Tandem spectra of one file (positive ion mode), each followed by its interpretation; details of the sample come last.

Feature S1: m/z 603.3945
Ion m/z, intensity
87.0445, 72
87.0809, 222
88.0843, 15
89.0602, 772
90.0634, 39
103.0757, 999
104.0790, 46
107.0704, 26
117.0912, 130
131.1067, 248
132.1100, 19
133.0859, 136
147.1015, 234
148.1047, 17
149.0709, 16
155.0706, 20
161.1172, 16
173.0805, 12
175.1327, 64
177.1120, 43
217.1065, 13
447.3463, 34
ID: Ion C28H59O13+, likely [M+H]+ of C28H58O13; structure open. Class: Organooxygen compounds. Confidence 0.73. RT 3.8 min.
Structure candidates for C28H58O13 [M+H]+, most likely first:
  31% CCCOCCOCCOCCOCCOCCOCCOCCOCCOCCOCCOCCOCCOC
  28% COCCOCCOCCOCCOCCOCCOCCOCCOCCOCCOCCOCCOC(C)C
  41% something else
Peaks:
  87.0445 C4H7O2+
  87.0809 C5H11O+
  89.0602 C4H9O2+
  103.0757 C5H11O2+
  117.0912 C6H13O2+
  131.1067 C7H15O2+
  133.0859 C6H13O3+
  147.1015 C7H15O3+
  175.1327 C9H19O3+
  177.1120 C8H17O4+

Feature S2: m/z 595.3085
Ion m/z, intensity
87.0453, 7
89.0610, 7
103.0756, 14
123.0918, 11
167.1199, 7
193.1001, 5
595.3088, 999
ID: Ion C26H52KO12+, likely [M+K]+ of C26H52O12; structure open. Class: Organooxygen compounds. This ion alone may not settle the call. Confidence 0.91. RT 3.6 min.
Peaks:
  103.0756 C5H11O2+
  167.1199 C9H20K+
  193.1001 C10H18KO+
  595.3088 C26H52KO12+ precursor

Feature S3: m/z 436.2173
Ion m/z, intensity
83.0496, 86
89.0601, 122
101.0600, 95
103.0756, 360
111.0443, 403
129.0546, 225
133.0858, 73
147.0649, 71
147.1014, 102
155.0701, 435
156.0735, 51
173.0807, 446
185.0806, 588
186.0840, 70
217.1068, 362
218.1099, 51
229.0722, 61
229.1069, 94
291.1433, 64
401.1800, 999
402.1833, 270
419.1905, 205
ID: Ion C19H34NO10+, likely [M+NH4]+ of C19H30O10; structure open. Confidence 0.87. RT 3.6 min.
Peaks:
  83.0496 C5H7O+
  89.0601 C4H9O2+
  101.0600 C5H9O2+
  103.0756 C5H11O2+
  111.0443 C6H7O2+
  129.0546 C6H9O3+
  133.0858 C6H13O3+
  147.0649 C6H11O4+
  147.1014 C7H15O3+
  173.0807 C8H13O4+
  185.0806 C9H13O4+
  217.1068 C10H17O5+
  229.0722 C10H13O6+
  229.1069 C11H17O5+
  291.1433 C13H23O7+
  401.1800 C19H29O9+ (loss of H2O + NH3)
  419.1905 C19H31O10+ (loss of NH3)

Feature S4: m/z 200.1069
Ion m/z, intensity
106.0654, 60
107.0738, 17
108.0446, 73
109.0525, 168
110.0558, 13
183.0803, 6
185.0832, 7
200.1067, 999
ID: Ion C13H14NO+, likely [M+H]+ of C13H13NO; structure open. Class: Benzene and substituted derivatives. Confidence 1.00. RT 4.7 min.
Peaks:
  106.0654 C7H8N+ (loss of C6H6O)
  107.0738 C7H9N+•
  108.0446 C6H6NO+ (loss of C7H8)
  109.0525 C6H7NO+•
  200.1067 C13H14NO+ precursor

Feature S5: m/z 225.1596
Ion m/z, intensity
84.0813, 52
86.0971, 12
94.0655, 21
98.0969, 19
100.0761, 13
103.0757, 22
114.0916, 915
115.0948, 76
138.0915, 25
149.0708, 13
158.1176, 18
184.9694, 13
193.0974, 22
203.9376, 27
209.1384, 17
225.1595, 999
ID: Ion C12H21N2O2+, likely [M+H]+ of C12H20N2O2; structure open. Confidence 0.97. RT 1.1 min.
Peaks:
  84.0813 C5H10N+
  114.0916 C6H12NO+
  225.1595 C12H21N2O2+ precursor

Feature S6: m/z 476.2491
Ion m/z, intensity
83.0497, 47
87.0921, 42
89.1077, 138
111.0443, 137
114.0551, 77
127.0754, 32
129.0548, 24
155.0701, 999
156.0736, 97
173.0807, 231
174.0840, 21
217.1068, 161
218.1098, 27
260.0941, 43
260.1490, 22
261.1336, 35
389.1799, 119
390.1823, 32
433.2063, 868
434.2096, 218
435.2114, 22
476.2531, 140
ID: The ion is C22H38NO10+. This ion alone may not settle the call. Confidence 0.93. RT 4.1 min.
Peaks:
  83.0497 C5H7O+
  111.0443 C6H7O2+
  114.0551 C5H8NO2+
  173.0807 C8H13O4+
  217.1068 C10H17O5+
  389.1799 C18H29O9+ (loss of C4H9NO)
  433.2063 C20H33O10+ (loss of C2H5N)
  476.2531 C22H38NO10+ precursor

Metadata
Source: Homo sapiens
Instrument: Q Exactive
Preparation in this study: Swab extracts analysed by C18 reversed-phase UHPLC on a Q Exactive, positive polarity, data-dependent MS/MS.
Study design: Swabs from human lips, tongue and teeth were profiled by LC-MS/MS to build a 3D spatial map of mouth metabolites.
Material: mouth swab
Method: C18 RP-UHPLC, Q Exactive, positive mode
Project: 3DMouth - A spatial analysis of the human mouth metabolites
Keywords: Human, Swab, Mouth, Teeth
